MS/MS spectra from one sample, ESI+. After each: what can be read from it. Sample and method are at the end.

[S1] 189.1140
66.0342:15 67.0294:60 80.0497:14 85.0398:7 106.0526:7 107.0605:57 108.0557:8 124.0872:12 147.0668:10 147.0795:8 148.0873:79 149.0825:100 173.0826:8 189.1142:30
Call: The ion is C10H13N4+. Retention time: 454 s.
Peak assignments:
66.0342 C4H4N+
67.0294 C3H3N2+
80.0497 C5H6N+
107.0605 C6H7N2+ (C4H6N2 lost)
108.0557 C5H6N3+ (C5H7N lost)
124.0872 C6H10N3+ (C4H3N lost)
147.0668 C7H7N4+ (C3H6 lost)
148.0873 C8H10N3+ (C2H3N lost)
149.0825 C7H9N4+ (C3H4 lost)
173.0826 C9H9N4+ (CH4 lost)
189.1142 C10H13N4+ (precursor)

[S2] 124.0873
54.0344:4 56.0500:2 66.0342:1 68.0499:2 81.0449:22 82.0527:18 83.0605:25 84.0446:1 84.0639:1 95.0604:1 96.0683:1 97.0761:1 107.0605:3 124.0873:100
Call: The ion is C6H10N3+. Retention time: 455 s.
Peak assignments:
54.0344 C3H4N+ (C3H6N2 lost)
56.0500 C3H6N+ (C3H4N2 lost)
68.0499 C4H6N+ (C2H4N2 lost)
81.0449 C4H5N2+ (C2H5N lost)
83.0605 C4H7N2+ (C2H3N lost)
95.0604 C5H7N2+ (CH3N lost)
97.0761 C5H9N2+ (HCN lost)
107.0605 C6H7N2+ (NH3 lost)
124.0873 C6H10N3+ (precursor)

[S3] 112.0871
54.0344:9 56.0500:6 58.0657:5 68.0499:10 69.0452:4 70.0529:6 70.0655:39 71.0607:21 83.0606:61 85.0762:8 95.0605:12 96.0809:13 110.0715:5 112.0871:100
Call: The ion is C5H10N3+. Retention time: 456 s.
Peak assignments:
54.0344 C3H4N+ (C2H6N2 lost)
56.0500 C3H6N+ (C2H4N2 lost)
58.0657 C3H8N+ (C2H2N2 lost)
68.0499 C4H6N+ (CH4N2 lost)
69.0452 C3H5N2+ (C2H5N lost)
70.0655 C4H8N+ (CH2N2 lost)
71.0607 C3H7N2+ (C2H3N lost)
83.0606 C4H7N2+ (CH3N lost)
85.0762 C4H9N2+ (HCN lost)
95.0605 C5H7N2+ (NH3 lost)
112.0871 C5H10N3+ (precursor)

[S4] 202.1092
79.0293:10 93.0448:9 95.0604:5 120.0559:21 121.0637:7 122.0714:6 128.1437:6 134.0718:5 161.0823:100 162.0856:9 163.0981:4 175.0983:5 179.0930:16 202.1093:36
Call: The ion is C10H12N5+. Retention time: 458 s.
Peak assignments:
79.0293 C4H3N2+
93.0448 C5H5N2+
95.0604 C5H7N2+
120.0559 C6H6N3+ (C4H6N2 lost)
122.0714 C6H8N3+ (C4H4N2 lost)
134.0718 C7H8N3+ (C3H4N2 lost)
161.0823 C8H9N4+ (C2H3N lost)
163.0981 C8H11N4+ (C2HN lost)
175.0983 C9H11N4+ (HCN lost)
202.1093 C10H12N5+ (precursor)

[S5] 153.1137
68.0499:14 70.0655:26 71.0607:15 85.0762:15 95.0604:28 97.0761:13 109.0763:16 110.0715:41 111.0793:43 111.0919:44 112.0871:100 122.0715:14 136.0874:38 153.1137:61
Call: The ion is C7H13N4+. Retention time: 458 s.
Peak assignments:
68.0499 C4H6N+ (C3H7N3 lost)
70.0655 C4H8N+ (C3H5N3 lost)
71.0607 C3H7N2+ (C4H6N2 lost)
85.0762 C4H9N2+ (C3H4N2 lost)
95.0604 C5H7N2+ (C2H6N2 lost)
97.0761 C5H9N2+ (C2H4N2 lost)
109.0763 C6H9N2+ (CH4N2 lost)
110.0715 C5H8N3+ (C2H5N lost)
111.0919 C6H11N2+ (CH2N2 lost)
112.0871 C5H10N3+ (C2H3N lost)
122.0715 C6H8N3+ (CH5N lost)
136.0874 C7H10N3+ (NH3 lost)
153.1137 C7H13N4+ (precursor)

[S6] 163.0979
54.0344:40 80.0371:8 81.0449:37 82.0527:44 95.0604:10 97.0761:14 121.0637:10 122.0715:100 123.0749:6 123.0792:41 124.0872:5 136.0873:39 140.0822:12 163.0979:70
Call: The ion is C8H11N4+. Retention time: 460 s.
Peak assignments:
54.0344 C3H4N+
81.0449 C4H5N2+ (C4H6N2 lost)
95.0604 C5H7N2+ (C3H4N2 lost)
97.0761 C5H9N2+ (C3H2N2 lost)
121.0637 C6H7N3+•
122.0715 C6H8N3+ (C2H3N lost)
123.0792 C6H9N3+•
124.0872 C6H10N3+ (C2HN lost)
136.0873 C7H10N3+ (HCN lost)
163.0979 C8H11N4+ (precursor)

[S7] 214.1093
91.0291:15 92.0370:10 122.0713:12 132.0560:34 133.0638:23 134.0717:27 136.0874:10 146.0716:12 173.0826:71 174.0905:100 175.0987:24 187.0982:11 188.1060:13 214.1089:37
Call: The ion is C11H12N5+. Retention time: 460 s.
Peak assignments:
91.0291 C5H3N2+
122.0713 C6H8N3+ (C5H4N2 lost)
132.0560 C7H6N3+ (C4H6N2 lost)
133.0638 C7H7N3+•
134.0717 C7H8N3+ (C4H4N2 lost)
136.0874 C7H10N3+ (C4H2N2 lost)
146.0716 C8H8N3+ (C3H4N2 lost)
173.0826 C9H9N4+ (C2H3N lost)
174.0905 C9H10N4+•
175.0987 C9H11N4+ (C2HN lost)
187.0982 C10H11N4+ (HCN lost)
188.1060 C10H12N4+•
214.1089 C11H12N5+ (precursor)

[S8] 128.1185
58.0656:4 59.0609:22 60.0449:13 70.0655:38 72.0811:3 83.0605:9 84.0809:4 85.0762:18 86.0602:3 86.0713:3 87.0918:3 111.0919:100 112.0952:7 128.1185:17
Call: The ion is C6H14N3+. Retention time: 460 s.
Peak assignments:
59.0609 C2H7N2+ (C4H7N lost)
70.0655 C4H8N+ (C2H6N2 lost)
83.0605 C4H7N2+ (C2H7N lost)
85.0762 C4H9N2+ (C2H5N lost)
111.0919 C6H11N2+ (NH3 lost)
128.1185 C6H14N3+ (precursor)
Structure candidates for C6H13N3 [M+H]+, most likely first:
2-(2-methyl-4,5-dihydroimidazol-1-yl)ethanamine, CC1=NCCN1CCN: 0.10
other: 0.90

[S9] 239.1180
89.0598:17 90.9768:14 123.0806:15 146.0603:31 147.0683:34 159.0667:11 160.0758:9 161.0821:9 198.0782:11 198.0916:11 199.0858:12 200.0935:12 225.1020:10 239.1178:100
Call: The ion is C15H15N2O+. Retention time: 461 s.
Peak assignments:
123.0806 C8H11O+
146.0603 C9H8NO+ (C6H7N lost)
147.0683 C9H9NO+•
160.0758 C10H10NO+ (C5H5N lost)
198.0782 C12H10N2O+•
198.0916 C13H12NO+ (C2H3N lost)
225.1020 C14H13N2O+ (CH2 lost)
239.1178 C15H15N2O+ (precursor)

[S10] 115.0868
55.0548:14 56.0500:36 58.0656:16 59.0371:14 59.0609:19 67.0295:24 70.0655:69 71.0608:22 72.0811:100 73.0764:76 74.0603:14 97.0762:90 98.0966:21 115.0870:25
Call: C5H11N2O+; most likely C5H10N2O as [M+H]+. No structure assigned. Retention time: 463 s.
Peak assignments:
55.0548 C4H7+ (CH4N2O lost)
56.0500 C3H6N+ (C2H5NO lost)
58.0656 C3H8N+ (C2H3NO lost)
59.0609 C2H7N2+ (C3H4O lost)
67.0295 C3H3N2+ (C2H8O lost)
70.0655 C4H8N+ (CH3NO lost)
71.0608 C3H7N2+ (C2H4O lost)
72.0811 C4H10N+ (HNCO lost)
73.0764 C3H9N2+ (C2H2O lost)
74.0603 C3H8NO+ (C2H3N lost)
97.0762 C5H9N2+ (H2O lost)
115.0870 C5H11N2O+ (precursor)

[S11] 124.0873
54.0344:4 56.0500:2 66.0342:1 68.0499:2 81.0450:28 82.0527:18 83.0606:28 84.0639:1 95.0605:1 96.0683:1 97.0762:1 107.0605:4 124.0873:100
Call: The ion is C6H10N3+. Retention time: 465 s.
Peak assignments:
54.0344 C3H4N+ (C3H6N2 lost)
56.0500 C3H6N+ (C3H4N2 lost)
68.0499 C4H6N+ (C2H4N2 lost)
81.0450 C4H5N2+ (C2H5N lost)
83.0606 C4H7N2+ (C2H3N lost)
95.0605 C5H7N2+ (CH3N lost)
97.0762 C5H9N2+ (HCN lost)
107.0605 C6H7N2+ (NH3 lost)
124.0873 C6H10N3+ (precursor)

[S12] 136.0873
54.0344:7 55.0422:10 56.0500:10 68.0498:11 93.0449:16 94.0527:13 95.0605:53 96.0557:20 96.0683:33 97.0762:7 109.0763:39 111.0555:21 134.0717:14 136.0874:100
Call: The ion is C7H10N3+. Retention time: 470 s.
Peak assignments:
54.0344 C3H4N+ (C4H6N2 lost)
56.0500 C3H6N+ (C4H4N2 lost)
68.0498 C4H6N+ (C3H4N2 lost)
93.0449 C5H5N2+ (C2H5N lost)
94.0527 C5H6N2+•
95.0605 C5H7N2+ (C2H3N lost)
96.0557 C4H6N3+ (C3H4 lost)
97.0762 C5H9N2+ (C2HN lost)
109.0763 C6H9N2+ (HCN lost)
136.0874 C7H10N3+ (precursor)

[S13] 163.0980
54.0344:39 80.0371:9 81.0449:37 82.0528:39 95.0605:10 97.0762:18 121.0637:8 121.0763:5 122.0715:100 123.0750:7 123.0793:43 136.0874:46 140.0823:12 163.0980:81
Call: The ion is C8H11N4+. Retention time: 470 s.
Peak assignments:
54.0344 C3H4N+
81.0449 C4H5N2+ (C4H6N2 lost)
95.0605 C5H7N2+ (C3H4N2 lost)
97.0762 C5H9N2+ (C3H2N2 lost)
121.0763 C7H9N2+ (CH2N2 lost)
122.0715 C6H8N3+ (C2H3N lost)
123.0793 C6H9N3+•
136.0874 C7H10N3+ (HCN lost)
163.0980 C8H11N4+ (precursor)

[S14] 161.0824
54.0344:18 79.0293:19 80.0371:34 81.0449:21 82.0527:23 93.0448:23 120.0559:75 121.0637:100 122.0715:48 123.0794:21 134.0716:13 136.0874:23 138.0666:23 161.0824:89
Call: The ion is C8H9N4+. Retention time: 470 s.
Peak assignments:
54.0344 C3H4N+
79.0293 C4H3N2+ (C4H6N2 lost)
80.0371 C4H4N2+•
81.0449 C4H5N2+ (C4H4N2 lost)
93.0448 C5H5N2+ (C3H4N2 lost)
120.0559 C6H6N3+ (C2H3N lost)
121.0637 C6H7N3+•
122.0715 C6H8N3+ (C2HN lost)
134.0716 C7H8N3+ (HCN lost)
161.0824 C8H9N4+ (precursor)

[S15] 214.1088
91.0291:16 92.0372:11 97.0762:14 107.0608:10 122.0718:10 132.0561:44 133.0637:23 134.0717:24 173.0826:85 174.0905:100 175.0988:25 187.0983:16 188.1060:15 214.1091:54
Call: The ion is C11H12N5+. Retention time: 471 s.
Peak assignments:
91.0291 C5H3N2+
92.0372 C5H4N2+•
97.0762 C5H9N2+
107.0608 C6H7N2+
122.0718 C6H8N3+ (C5H4N2 lost)
132.0561 C7H6N3+ (C4H6N2 lost)
133.0637 C7H7N3+•
134.0717 C7H8N3+ (C4H4N2 lost)
173.0826 C9H9N4+ (C2H3N lost)
174.0905 C9H10N4+•
175.0988 C9H11N4+ (C2HN lost)
187.0983 C10H11N4+ (HCN lost)
188.1060 C10H12N4+•
214.1091 C11H12N5+ (precursor)

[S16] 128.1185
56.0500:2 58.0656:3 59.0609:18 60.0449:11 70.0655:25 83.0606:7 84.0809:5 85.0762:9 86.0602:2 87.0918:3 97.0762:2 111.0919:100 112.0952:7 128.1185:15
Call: The ion is C6H14N3+. Retention time: 471 s.
Peak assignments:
59.0609 C2H7N2+ (C4H7N lost)
70.0655 C4H8N+ (C2H6N2 lost)
83.0606 C4H7N2+ (C2H7N lost)
84.0809 C5H10N+ (CH4N2 lost)
85.0762 C4H9N2+ (C2H5N lost)
111.0919 C6H11N2+ (NH3 lost)
128.1185 C6H14N3+ (precursor)
Structure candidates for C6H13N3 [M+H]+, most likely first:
2-(2-methyl-4,5-dihydroimidazol-1-yl)ethanamine, CC1=NCCN1CCN: 0.10
other: 0.90

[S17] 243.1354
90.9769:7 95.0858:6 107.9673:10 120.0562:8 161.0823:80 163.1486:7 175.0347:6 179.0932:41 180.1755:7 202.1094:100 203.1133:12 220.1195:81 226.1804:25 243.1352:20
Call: The ion is C12H15N6+. This ion alone may not settle the call. Retention time: 474 s.
Peak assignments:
95.0858 C7H11+
120.0562 C6H6N3+
161.0823 C8H9N4+ (C4H6N2 lost)
202.1094 C10H12N5+ (C2H3N lost)
243.1352 C12H15N6+ (precursor)

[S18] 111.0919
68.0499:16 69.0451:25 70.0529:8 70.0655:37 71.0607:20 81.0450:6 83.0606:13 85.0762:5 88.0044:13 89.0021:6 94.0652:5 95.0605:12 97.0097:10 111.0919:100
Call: The ion is C6H11N2+. Retention time: 476 s.
Peak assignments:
68.0499 C4H6N+ (C2H5N lost)
69.0451 C3H5N2+ (C3H6 lost)
70.0655 C4H8N+ (C2H3N lost)
71.0607 C3H7N2+ (C3H4 lost)
81.0450 C4H5N2+ (C2H6 lost)
83.0606 C4H7N2+ (C2H4 lost)
85.0762 C4H9N2+ (C2H2 lost)
94.0652 C6H8N+ (NH3 lost)
95.0605 C5H7N2+ (CH4 lost)
111.0919 C6H11N2+ (precursor)

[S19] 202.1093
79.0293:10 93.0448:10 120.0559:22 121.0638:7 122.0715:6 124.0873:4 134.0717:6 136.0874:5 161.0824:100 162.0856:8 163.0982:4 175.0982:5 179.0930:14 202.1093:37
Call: The ion is C10H12N5+. Retention time: 479 s.
Peak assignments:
79.0293 C4H3N2+
93.0448 C5H5N2+
120.0559 C6H6N3+ (C4H6N2 lost)
122.0715 C6H8N3+ (C4H4N2 lost)
124.0873 C6H10N3+ (C4H2N2 lost)
134.0717 C7H8N3+ (C3H4N2 lost)
136.0874 C7H10N3+ (C3H2N2 lost)
161.0824 C8H9N4+ (C2H3N lost)
163.0982 C8H11N4+ (C2HN lost)
175.0982 C9H11N4+ (HCN lost)
202.1093 C10H12N5+ (precursor)

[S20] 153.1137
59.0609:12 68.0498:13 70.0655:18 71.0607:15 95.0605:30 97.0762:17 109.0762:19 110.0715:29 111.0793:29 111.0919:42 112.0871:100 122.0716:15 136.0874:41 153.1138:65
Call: The ion is C7H13N4+. Retention time: 479 s.
Peak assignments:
59.0609 C2H7N2+ (C5H6N2 lost)
68.0498 C4H6N+ (C3H7N3 lost)
70.0655 C4H8N+ (C3H5N3 lost)
71.0607 C3H7N2+ (C4H6N2 lost)
95.0605 C5H7N2+ (C2H6N2 lost)
97.0762 C5H9N2+ (C2H4N2 lost)
109.0762 C6H9N2+ (CH4N2 lost)
110.0715 C5H8N3+ (C2H5N lost)
111.0919 C6H11N2+ (CH2N2 lost)
112.0871 C5H10N3+ (C2H3N lost)
122.0716 C6H8N3+ (CH5N lost)
136.0874 C7H10N3+ (NH3 lost)
153.1138 C7H13N4+ (precursor)

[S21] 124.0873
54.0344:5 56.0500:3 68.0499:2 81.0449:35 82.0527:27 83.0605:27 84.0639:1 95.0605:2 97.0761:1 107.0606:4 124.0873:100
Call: The ion is C6H10N3+. Retention time: 485 s.
Peak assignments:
54.0344 C3H4N+ (C3H6N2 lost)
56.0500 C3H6N+ (C3H4N2 lost)
68.0499 C4H6N+ (C2H4N2 lost)
81.0449 C4H5N2+ (C2H5N lost)
83.0605 C4H7N2+ (C2H3N lost)
95.0605 C5H7N2+ (CH3N lost)
107.0606 C6H7N2+ (NH3 lost)
124.0873 C6H10N3+ (precursor)

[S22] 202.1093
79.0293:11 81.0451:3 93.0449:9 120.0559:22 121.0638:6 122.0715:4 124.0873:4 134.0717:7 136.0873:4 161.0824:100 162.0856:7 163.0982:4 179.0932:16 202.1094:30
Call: The ion is C10H12N5+. Retention time: 489 s.
Peak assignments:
79.0293 C4H3N2+
93.0449 C5H5N2+
120.0559 C6H6N3+ (C4H6N2 lost)
134.0717 C7H8N3+ (C3H4N2 lost)
136.0873 C7H10N3+ (C3H2N2 lost)
161.0824 C8H9N4+ (C2H3N lost)
202.1094 C10H12N5+ (precursor)

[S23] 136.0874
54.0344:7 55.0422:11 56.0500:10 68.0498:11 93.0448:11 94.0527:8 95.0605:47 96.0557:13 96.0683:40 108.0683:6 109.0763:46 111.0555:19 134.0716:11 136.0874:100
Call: The ion is C7H10N3+. Retention time: 490 s.
Peak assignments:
54.0344 C3H4N+ (C4H6N2 lost)
56.0500 C3H6N+ (C4H4N2 lost)
68.0498 C4H6N+ (C3H4N2 lost)
93.0448 C5H5N2+ (C2H5N lost)
94.0527 C5H6N2+•
95.0605 C5H7N2+ (C2H3N lost)
96.0557 C4H6N3+ (C3H4 lost)
108.0683 C6H8N2+•
109.0763 C6H9N2+ (HCN lost)
136.0874 C7H10N3+ (precursor)

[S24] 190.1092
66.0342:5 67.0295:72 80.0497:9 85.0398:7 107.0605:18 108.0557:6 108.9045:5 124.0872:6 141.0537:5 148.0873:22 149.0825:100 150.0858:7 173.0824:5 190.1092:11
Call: The ion is C9H12N5+. Retention time: 491 s.
Peak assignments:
66.0342 C4H4N+
67.0295 C3H3N2+
80.0497 C5H6N+
107.0605 C6H7N2+ (C3H5N3 lost)
108.0557 C5H6N3+ (C4H6N2 lost)
124.0872 C6H10N3+ (C3H2N2 lost)
148.0873 C8H10N3+ (CH2N2 lost)
149.0825 C7H9N4+ (C2H3N lost)
173.0824 C9H9N4+ (NH3 lost)
190.1092 C9H12N5+ (precursor)

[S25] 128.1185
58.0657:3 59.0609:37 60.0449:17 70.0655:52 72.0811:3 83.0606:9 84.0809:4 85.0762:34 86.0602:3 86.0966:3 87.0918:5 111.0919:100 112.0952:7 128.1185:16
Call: The ion is C6H14N3+. Retention time: 492 s.
Peak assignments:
59.0609 C2H7N2+ (C4H7N lost)
70.0655 C4H8N+ (C2H6N2 lost)
83.0606 C4H7N2+ (C2H7N lost)
84.0809 C5H10N+ (CH4N2 lost)
85.0762 C4H9N2+ (C2H5N lost)
87.0918 C4H11N2+ (C2H3N lost)
111.0919 C6H11N2+ (NH3 lost)
128.1185 C6H14N3+ (precursor)
Structure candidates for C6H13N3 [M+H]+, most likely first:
2-(2-methyl-4,5-dihydroimidazol-1-yl)ethanamine, CC1=NCCN1CCN: 0.10
other: 0.90

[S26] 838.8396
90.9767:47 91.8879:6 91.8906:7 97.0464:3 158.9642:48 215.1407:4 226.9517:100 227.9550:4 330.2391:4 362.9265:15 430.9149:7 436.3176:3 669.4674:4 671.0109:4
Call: Unknown. Retention time: 496 s.

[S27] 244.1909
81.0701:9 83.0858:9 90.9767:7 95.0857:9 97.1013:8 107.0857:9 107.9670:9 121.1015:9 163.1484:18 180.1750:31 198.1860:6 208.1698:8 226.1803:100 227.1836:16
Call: C13H26NO3+; most likely C13H25NO3 as [M+H]+. No structure assigned. Retention time: 498 s.
Peak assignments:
81.0701 C6H9+
83.0858 C6H11+
95.0857 C7H11+
97.1013 C7H13+
107.0857 C8H11+
121.1015 C9H13+
163.1484 C12H19+ (CH7NO3 lost)
180.1750 C12H22N+ (CH2O2 + H2O lost)
198.1860 C12H24NO+ (CH2O2 lost)
208.1698 C13H22NO+ (2 H2O lost)
226.1803 C13H24NO2+ (H2O lost)
Structure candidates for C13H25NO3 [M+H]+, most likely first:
13-amino-13-oxotridecanoic acid, NC(=O)CCCCCCCCCCCC(=O)O (in silico): 0.21
other: 0.79

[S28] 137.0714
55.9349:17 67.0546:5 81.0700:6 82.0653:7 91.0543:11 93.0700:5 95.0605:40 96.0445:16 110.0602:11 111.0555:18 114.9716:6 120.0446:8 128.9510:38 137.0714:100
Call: The ion is C7H9N2O+. Retention time: 550 s.
Peak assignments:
67.0546 C5H7+ (C2H2N2O lost)
81.0700 C6H9+ (CN2O lost)
82.0653 C5H8N+ (C2HNO lost)
95.0605 C5H7N2+ (C2H2O lost)
96.0445 C5H6NO+ (C2H3N lost)
110.0602 C6H8NO+ (HCN lost)
111.0555 C5H7N2O+ (C2H2 lost)
120.0446 C7H6NO+ (NH3 lost)
137.0714 C7H9N2O+ (precursor)

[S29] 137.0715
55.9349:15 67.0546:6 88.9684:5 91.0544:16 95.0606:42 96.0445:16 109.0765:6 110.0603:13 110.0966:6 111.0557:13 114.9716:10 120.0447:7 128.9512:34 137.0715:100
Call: The ion is C7H9N2O+. Retention time: 571 s.
Peak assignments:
67.0546 C5H7+ (C2H2N2O lost)
95.0606 C5H7N2+ (C2H2O lost)
96.0445 C5H6NO+ (C2H3N lost)
109.0765 C6H9N2+ (CO lost)
110.0603 C6H8NO+ (HCN lost)
111.0557 C5H7N2O+ (C2H2 lost)
120.0447 C7H6NO+ (NH3 lost)
137.0715 C7H9N2O+ (precursor)

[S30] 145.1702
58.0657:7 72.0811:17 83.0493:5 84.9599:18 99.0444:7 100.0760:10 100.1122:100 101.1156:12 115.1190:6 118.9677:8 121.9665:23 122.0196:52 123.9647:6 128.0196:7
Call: C8H21N2+; most likely C8H20N2 as [M+H]+. No structure assigned. Retention time: 582 s.
Peak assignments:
58.0657 C3H8N+ (C5H13N lost)
72.0811 C4H10N+ (C4H11N lost)
100.1122 C6H14N+ (C2H7N lost)

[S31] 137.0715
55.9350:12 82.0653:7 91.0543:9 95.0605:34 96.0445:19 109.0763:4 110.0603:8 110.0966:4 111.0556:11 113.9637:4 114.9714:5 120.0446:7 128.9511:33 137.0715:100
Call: The ion is C7H9N2O+. Retention time: 592 s.
Peak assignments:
82.0653 C5H8N+ (C2HNO lost)
95.0605 C5H7N2+ (C2H2O lost)
96.0445 C5H6NO+ (C2H3N lost)
109.0763 C6H9N2+ (CO lost)
110.0603 C6H8NO+ (HCN lost)
111.0556 C5H7N2O+ (C2H2 lost)
120.0446 C7H6NO+ (NH3 lost)
137.0715 C7H9N2O+ (precursor)

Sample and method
MS platform: Q Exactive
Study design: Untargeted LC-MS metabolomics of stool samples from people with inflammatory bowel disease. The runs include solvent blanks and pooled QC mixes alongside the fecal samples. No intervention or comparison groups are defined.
Run type: blank
Title: IBD Stool Samples Metabolomics
Repository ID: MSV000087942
